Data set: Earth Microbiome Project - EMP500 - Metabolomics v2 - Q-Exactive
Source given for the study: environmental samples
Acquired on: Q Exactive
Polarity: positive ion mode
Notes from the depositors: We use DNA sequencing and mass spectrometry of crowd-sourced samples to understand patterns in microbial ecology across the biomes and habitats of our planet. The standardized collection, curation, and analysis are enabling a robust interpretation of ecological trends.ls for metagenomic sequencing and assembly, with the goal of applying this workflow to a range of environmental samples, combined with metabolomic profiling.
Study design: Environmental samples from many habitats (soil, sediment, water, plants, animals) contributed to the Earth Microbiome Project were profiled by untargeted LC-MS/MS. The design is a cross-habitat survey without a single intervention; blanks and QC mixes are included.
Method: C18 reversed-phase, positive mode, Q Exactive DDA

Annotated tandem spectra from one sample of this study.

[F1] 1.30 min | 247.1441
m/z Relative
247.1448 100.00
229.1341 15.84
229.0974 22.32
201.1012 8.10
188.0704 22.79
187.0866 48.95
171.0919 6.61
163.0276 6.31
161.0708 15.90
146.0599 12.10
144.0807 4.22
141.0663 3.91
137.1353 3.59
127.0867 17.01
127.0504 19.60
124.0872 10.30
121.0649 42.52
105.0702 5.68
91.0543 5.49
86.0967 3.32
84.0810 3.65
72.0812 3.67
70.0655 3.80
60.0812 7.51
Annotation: Ion formula C14H19N2O2+; adduct and structure open. Estimated probability 0.96.
Annotated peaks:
  60.0812 = C3H10N+
  70.0655 = C4H8N+
  72.0812 = C4H10N+
  84.0810 = C5H10N+
  86.0967 = C5H12N+
  91.0543 = C7H7+
  105.0702 = C8H9+
  121.0649 = C8H9O+
  127.0504 = C5H7N2O2+
  127.0867 = C6H11N2O+
  141.0663 = C6H9N2O2+
  144.0807 = C10H10N+
  146.0599 = C9H8NO+
  161.0708 = C9H9N2O+ (C5H10O lost)
  171.0919 = C11H11N2+ (C3H8O2 lost)
  187.0866 = C11H11N2O+ (C3H8O lost)
  188.0704 = C11H10NO2+ (C3H9N lost)
  229.1341 = C14H17N2O+ (H2O lost)
  247.1448 = precursor

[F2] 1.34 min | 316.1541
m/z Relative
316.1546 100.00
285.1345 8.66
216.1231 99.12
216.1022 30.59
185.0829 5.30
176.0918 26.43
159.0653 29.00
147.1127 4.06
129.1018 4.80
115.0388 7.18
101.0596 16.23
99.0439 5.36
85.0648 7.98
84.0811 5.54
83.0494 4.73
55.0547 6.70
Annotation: Ion formula C18H22NO4+; adduct and structure open. Estimated probability 0.98.
Annotated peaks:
  55.0547 = C4H7+
  83.0494 = C5H7O+
  84.0811 = C5H10N+
  85.0648 = C5H9O+
  99.0439 = C5H7O2+
  101.0596 = C5H9O2+
  115.0388 = C5H7O3+
  159.0653 = C7H11O4+
  176.0918 = C7H14NO4+
  216.1022 = C13H14NO2+
  216.1231 = C10H18NO4+
  316.1546 = precursor

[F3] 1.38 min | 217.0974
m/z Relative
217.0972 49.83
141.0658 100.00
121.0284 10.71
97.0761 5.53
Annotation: Likely formula C12H12N2O2 ([M+H]+, ion C12H13N2O2+). Estimated probability 0.76.
Annotated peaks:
  97.0761 = C5H9N2+
  121.0284 = C7H5O2+ (C5H8N2 lost)
  141.0658 = C6H9N2O2+ (C6H4 lost)
  217.0972 = precursor

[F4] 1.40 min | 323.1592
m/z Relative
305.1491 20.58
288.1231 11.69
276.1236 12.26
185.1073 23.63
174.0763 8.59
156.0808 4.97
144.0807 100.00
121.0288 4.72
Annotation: Likely formula C16H22N2O5 ([M+H]+, ion C16H23N2O5+). Estimated probability 0.97.
Annotated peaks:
  121.0288 = C7H5O2+
  144.0807 = C10H10N+
  156.0808 = C11H10N+
  174.0763 = C7H12NO4+
  185.1073 = C12H13N2+
  276.1236 = C15H18NO4+ (CH5NO lost)
  288.1231 = C16H18NO4+ (H2O + NH3 lost)
  305.1491 = C16H21N2O4+ (H2O lost)
Chance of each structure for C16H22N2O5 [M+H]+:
  OCC1OC(O)C(NCCc2c[nH]c3ccccc23)C(O)C1O (in silico): 0.07
  NCCc1cn(C2OC(CO)C(O)C(O)C2O)c2ccccc12: 0.06
  OCC1OC(NCCc2c[nH]c3ccccc23)C(O)C(O)C1O (in silico): 0.03
  something else: 0.84

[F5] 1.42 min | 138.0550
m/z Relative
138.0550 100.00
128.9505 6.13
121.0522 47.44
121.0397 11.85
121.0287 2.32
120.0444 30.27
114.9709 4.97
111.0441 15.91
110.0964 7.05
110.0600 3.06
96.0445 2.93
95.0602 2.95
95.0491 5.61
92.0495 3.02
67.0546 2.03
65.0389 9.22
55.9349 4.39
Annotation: Ion formula C7H8NO2+; adduct and structure open. Estimated probability 0.99.
Annotated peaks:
  65.0389 = C5H5+ (C2H3NO2 lost)
  67.0546 = C5H7+ (C2HNO2 lost)
  92.0495 = C6H6N+ (CH2O2 lost)
  95.0491 = C6H7O+ (HNCO lost)
  96.0445 = C5H6NO+ (C2H2O lost)
  110.0600 = C6H8NO+ (CO lost)
  111.0441 = C6H7O2+ (HCN lost)
  120.0444 = C7H6NO+ (H2O lost)
  121.0287 = C7H5O2+ (NH3 lost)
  121.0522 = C7H7NO+•
  138.0550 = precursor

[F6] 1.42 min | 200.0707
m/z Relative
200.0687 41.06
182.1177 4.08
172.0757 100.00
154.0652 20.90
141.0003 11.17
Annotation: Ion formula C12H10NO2+; adduct and structure open. Estimated probability 0.99.
Annotated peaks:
  154.0652 = C11H8N+ (CH2O2 lost)
  172.0757 = C11H10NO+ (CO lost)
  200.0687 = precursor

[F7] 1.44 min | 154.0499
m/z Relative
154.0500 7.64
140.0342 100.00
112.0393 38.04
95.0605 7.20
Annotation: Likely formula C7H7NO3 ([M+H]+, ion C7H8NO3+). Estimated probability 0.94.
Annotated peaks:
  112.0393 = C5H6NO2+ (C2H2O lost)
  140.0342 = C6H6NO3+ (CH2 lost)
  154.0500 = precursor

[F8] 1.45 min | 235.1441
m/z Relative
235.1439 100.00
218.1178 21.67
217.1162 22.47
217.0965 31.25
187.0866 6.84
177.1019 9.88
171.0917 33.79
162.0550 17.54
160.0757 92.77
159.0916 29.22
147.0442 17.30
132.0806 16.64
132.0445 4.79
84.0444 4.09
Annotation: Likely formula C13H18N2O2 ([M+H]+, ion C13H19N2O2+). Estimated probability 0.94.
Annotated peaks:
  84.0444 = C4H6NO+
  132.0445 = C8H6NO+
  132.0806 = C9H10N+
  147.0442 = C9H7O2+ (C4H12N2 lost)
  159.0916 = C10H11N2+ (C3H8O2 lost)
  160.0757 = C10H10NO+ (C3H9NO lost)
  162.0550 = C9H8NO2+ (C4H11N lost)
  171.0917 = C11H11N2+ (C2H8O2 lost)
  177.1019 = C10H13N2O+ (C3H6O lost)
  187.0866 = C11H11N2O+ (C2H8O lost)
  218.1178 = C13H16NO2+ (NH3 lost)
  235.1439 = precursor
Chance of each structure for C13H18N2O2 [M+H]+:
  CC(O)CNCCc1c[nH]c2ccc(O)cc12: 0.15
  CC(CO)NCCc1c[nH]c2ccc(O)cc12: 0.07
  Coumaroyl putrescin, NCCCCNC(=O)C=Cc1ccc(O)cc1: 0.06
  something else: 0.72

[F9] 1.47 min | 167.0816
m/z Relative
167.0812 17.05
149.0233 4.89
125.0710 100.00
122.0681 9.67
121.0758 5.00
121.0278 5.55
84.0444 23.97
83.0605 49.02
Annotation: Ion formula C8H11N2O2+; adduct and structure open. Estimated probability 1.00.
Annotated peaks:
  83.0605 = C4H7N2+ (C4H4O2 lost)
  84.0444 = C4H6NO+ (C4H5NO lost)
  121.0278 = C7H5O2+ (CH6N2 lost)
  121.0758 = C7H9N2+ (CH2O2 lost)
  125.0710 = C6H9N2O+ (C2H2O lost)
  167.0812 = precursor
Chance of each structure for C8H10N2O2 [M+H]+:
  N-(5-acetyl-1H-pyrrol-3-yl)acetamide, CC(=O)Nc1c[nH]c(C(C)=O)c1: 0.08
  1-(4-acetylpyrazin-1-yl)ethanone, CC(=O)N1C=CN(C(C)=O)C=C1: 0.07
  something else: 0.85

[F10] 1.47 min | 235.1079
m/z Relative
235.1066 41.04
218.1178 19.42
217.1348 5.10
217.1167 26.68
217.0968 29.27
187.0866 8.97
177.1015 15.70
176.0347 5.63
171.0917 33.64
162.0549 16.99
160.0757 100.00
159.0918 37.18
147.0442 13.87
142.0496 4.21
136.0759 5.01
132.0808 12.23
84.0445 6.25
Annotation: Likely formula C12H14N2O3 ([M+H]+, ion C12H15N2O3+). Class: Indoles and derivatives. Estimated probability 0.98.
Annotated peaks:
  84.0445 = C4H6NO+
  132.0808 = C9H10N+
  136.0759 = C8H10NO+ (C4H5NO2 lost)
  142.0496 = C6H8NO3+ (C6H7N lost)
  147.0442 = C9H7O2+ (C3H8N2O lost)
  159.0918 = C10H11N2+ (C2H4O3 lost)
  160.0757 = C10H10NO+ (C2H5NO2 lost)
  162.0549 = C9H8NO2+ (C3H7NO lost)
  171.0917 = C11H11N2+ (CH2O2 + H2O lost)
  176.0347 = C9H6NO3+ (C3H9N lost)
  177.1015 = C10H13N2O+ (C2H2O2 lost)
  187.0866 = C11H11N2O+ (CH4O2 lost)
  217.0968 = C12H13N2O2+ (H2O lost)
  235.1066 = precursor
Chance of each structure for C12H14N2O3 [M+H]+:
  O=C(CO)NCCc1c[nH]c2ccc(O)cc12 (in silico): 0.19
  something else: 0.81

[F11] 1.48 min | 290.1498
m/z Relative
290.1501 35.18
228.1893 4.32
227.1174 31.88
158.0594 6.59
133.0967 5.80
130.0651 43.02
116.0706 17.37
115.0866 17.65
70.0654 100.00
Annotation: Likely formula C15H19N3O3 ([M+H]+, ion C15H20N3O3+). Class: Carboxylic acids and derivatives. Estimated probability 0.98.
Annotated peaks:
  70.0654 = C4H8N+
  115.0866 = C5H11N2O+
  116.0706 = C5H10NO2+
  130.0651 = C9H8N+
  133.0967 = C5H13N2O2+
  158.0594 = C10H8NO+
  227.1174 = C14H15N2O+ (CH5NO2 lost)
  290.1501 = precursor
Chance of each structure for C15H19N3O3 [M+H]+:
  2-amino-5-[[2-(1H-indol-3-yl)acetyl]amino]pentanoic acid, NC(CCCNC(=O)Cc1c[nH]c2ccccc12)C(=O)O (in silico): 0.20
  something else: 0.80

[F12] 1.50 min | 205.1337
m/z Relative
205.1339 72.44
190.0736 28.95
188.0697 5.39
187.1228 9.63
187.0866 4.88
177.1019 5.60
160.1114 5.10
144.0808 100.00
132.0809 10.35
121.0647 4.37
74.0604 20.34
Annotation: Likely formula C12H16N2O ([M+H]+, ion C12H17N2O+). Class: Indoles and derivatives. Estimated probability 0.99.
Annotated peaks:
  74.0604 = C3H8NO+
  121.0647 = C8H9O+ (C4H8N2 lost)
  132.0809 = C9H10N+ (C3H7NO lost)
  144.0808 = C10H10N+ (C2H7NO lost)
  160.1114 = C11H14N+ (CH3NO lost)
  177.1019 = C10H13N2O+ (C2H4 lost)
  187.1228 = C12H15N2+ (H2O lost)
  205.1339 = precursor
Chance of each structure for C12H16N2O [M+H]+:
  1-[2-(1H-indol-3-yl)ethylamino]ethanol, CC(O)NCCc1c[nH]c2ccccc12: 0.38
  2-[2-(1H-indol-3-yl)ethylamino]ethanol, OCCNCCc1c[nH]c2ccccc12: 0.16
  something else: 0.46

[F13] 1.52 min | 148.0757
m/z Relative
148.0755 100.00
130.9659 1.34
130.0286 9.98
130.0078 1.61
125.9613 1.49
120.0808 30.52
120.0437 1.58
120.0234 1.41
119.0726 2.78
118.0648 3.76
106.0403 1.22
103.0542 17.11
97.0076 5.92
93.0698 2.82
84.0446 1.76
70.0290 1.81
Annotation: Ion formula C9H10NO+; adduct and structure open. Estimated probability 0.99.
Annotated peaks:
  70.0290 = C3H4NO+ (C6H6 lost)
  84.0446 = C4H6NO+ (C5H4 lost)
  93.0698 = C7H9+ (C2HNO lost)
  103.0542 = C8H7+ (CH3NO lost)
  118.0648 = C8H8N+ (CH2O lost)
  120.0437 = C7H6NO+ (C2H4 lost)
  120.0808 = C8H10N+ (CO lost)
  148.0755 = precursor

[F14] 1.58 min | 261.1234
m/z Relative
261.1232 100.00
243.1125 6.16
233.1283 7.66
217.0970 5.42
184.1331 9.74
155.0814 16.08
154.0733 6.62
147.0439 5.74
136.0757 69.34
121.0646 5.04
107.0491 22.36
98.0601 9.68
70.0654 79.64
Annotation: [M+H]+, C14H16N2O3, c1cc(O)ccc1CC1N=C(O)C2CCCN2C1=O, cyclo(tyrosyl-prolyl) [level 2]. (Organic acids and derivatives / Carboxylic acids and derivatives).
Annotated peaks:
  70.0654 = C4H8N+ pyrrolinium (proline/pyrrolidine immonium)
  98.0601 = C5H8NO+
  107.0491 = C7H7O+ hydroxybenzyl
  136.0757 = C8H10NO+ tyrosine immonium
  147.0439 = C9H7O2+
  155.0814 = C7H11N2O2+
  233.1283 = C13H17N2O2+ (CO lost)
  261.1232 = precursor

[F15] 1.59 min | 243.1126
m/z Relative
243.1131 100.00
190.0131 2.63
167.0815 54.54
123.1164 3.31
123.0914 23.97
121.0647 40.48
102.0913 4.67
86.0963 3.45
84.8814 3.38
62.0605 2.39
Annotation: Ion formula probably C14H15N2O2+. Estimated probability 0.79.
Annotated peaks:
  62.0605 = C2H8NO+
  121.0647 = C8H9O+
  123.0914 = C7H11N2+
  167.0815 = C8H11N2O2+ (C6H4 lost)
  243.1131 = precursor

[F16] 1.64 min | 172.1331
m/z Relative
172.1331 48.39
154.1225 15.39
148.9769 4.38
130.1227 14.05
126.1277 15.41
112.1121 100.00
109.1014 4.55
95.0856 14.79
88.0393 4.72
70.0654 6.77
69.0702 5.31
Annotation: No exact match. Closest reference: 1-acetamido-4-methylcyclohexane-1-carboxylic acid, CC(=O)NC1(C(=O)O)CCC(C)CC1 ([M+H]+ 200.1281), shifted by -27.9949 (-CO). Formula C9H17NO2, [M+H]+. The link is tentative.
Annotated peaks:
  69.0702 = C5H9+
  70.0654 = C4H8N+
  95.0856 = C7H11+ (C2H7NO2 lost)
  112.1121 = C7H14N+ (C2H4O2 lost)
  126.1277 = C8H16N+ (CH2O2 lost)
  130.1227 = C7H16NO+ (C2H2O lost)
  154.1225 = C9H16NO+ (H2O lost)
  172.1331 = precursor

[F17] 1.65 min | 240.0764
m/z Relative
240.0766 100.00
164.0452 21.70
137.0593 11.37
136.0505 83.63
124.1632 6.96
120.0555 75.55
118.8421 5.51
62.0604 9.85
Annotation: Likely formula C13H9N3O2 ([M+H]+, ion C13H10N3O2+). Estimated probability 0.95.
Annotated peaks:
  120.0555 = C6H6N3+
  136.0505 = C6H6N3O+
  164.0452 = C7H6N3O2+ (C6H4 lost)
  240.0766 = precursor

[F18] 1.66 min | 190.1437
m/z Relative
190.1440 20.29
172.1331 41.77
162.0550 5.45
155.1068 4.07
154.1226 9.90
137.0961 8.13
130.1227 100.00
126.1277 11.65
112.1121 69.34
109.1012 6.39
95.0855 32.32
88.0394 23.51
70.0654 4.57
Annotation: Ion formula C9H20NO3+; adduct and structure open. Class: Carboxylic acids and derivatives. Estimated probability 1.00.
Annotated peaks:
  70.0654 = C4H8N+
  88.0394 = C3H6NO2+
  95.0855 = C7H11+ (C2H9NO3 lost)
  109.1012 = C8H13+ (CH7NO3 lost)
  112.1121 = C7H14N+ (C2H6O3 lost)
  126.1277 = C8H16N+ (CH2O2 + H2O lost)
  130.1227 = C7H16NO+ (C2H4O2 lost)
  137.0961 = C9H13O+ (2 H2O + NH3 lost)
  154.1226 = C9H16NO+ (2 H2O lost)
  155.1068 = C9H15O2+ (H2O + NH3 lost)
  172.1331 = C9H18NO2+ (H2O lost)
  190.1440 = precursor

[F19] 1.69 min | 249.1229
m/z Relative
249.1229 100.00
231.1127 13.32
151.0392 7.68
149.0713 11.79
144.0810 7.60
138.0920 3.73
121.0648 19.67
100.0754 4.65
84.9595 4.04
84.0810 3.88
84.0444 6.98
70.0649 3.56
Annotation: Ion formula probably C13H17N2O3+. Another ion of the same compound would help confirm this. Estimated probability 0.77.
Annotated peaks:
  70.0649 = C4H8N+
  84.0444 = C4H6NO+
  84.0810 = C5H10N+
  100.0754 = C5H10NO+
  121.0648 = C8H9O+
  138.0920 = C8H12NO+
  144.0810 = C10H10N+
  149.0713 = C8H9N2O+
  151.0392 = C8H7O3+ (C5H10N2 lost)
  231.1127 = C13H15N2O2+ (H2O lost)
  249.1229 = precursor

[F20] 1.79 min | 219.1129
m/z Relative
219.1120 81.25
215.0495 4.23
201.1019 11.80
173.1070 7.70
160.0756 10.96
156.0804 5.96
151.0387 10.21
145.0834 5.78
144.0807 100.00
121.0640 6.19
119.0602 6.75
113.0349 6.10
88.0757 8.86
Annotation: Likely formula C12H14N2O2 ([M+H]+, ion C12H15N2O2+). Estimated probability 0.96.
Annotated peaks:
  88.0757 = C4H10NO+
  113.0349 = C4H5N2O2+
  119.0602 = C7H7N2+
  121.0640 = C8H9O+ (C4H6N2O lost)
  144.0807 = C10H10N+ (C2H5NO2 lost)
  156.0804 = C11H10N+ (CH5NO2 lost)
  160.0756 = C10H10NO+ (C2H5NO lost)
  173.1070 = C11H13N2+ (CH2O2 lost)
  201.1019 = C12H13N2O+ (H2O lost)
  219.1120 = precursor

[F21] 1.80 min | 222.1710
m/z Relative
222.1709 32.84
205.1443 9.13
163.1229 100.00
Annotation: Likely formula C11H19N5 ([M+H]+, ion C11H20N5+). Estimated probability 0.95.
Annotated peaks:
  163.1229 = C10H15N2+ (CH5N3 lost)
  205.1443 = C11H17N4+ (NH3 lost)
  222.1709 = precursor

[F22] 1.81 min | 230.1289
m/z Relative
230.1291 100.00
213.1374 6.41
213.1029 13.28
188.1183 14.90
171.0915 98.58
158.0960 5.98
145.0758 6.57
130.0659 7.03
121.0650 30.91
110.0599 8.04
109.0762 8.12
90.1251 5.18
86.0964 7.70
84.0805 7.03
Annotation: Likely formula C13H15N3O ([M+H]+, ion C13H16N3O+). Estimated probability 0.85.
Annotated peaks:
  84.0805 = C5H10N+
  86.0964 = C5H12N+
  109.0762 = C6H9N2+
  110.0599 = C6H8NO+
  121.0650 = C8H9O+
  130.0659 = C9H8N+
  145.0758 = C9H9N2+ (C4H7NO lost)
  158.0960 = C11H12N+ (C2H4N2O lost)
  171.0915 = C11H11N2+ (C2H5NO lost)
  188.1183 = C11H14N3+ (C2H2O lost)
  213.1029 = C13H13N2O+ (NH3 lost)
  230.1291 = precursor
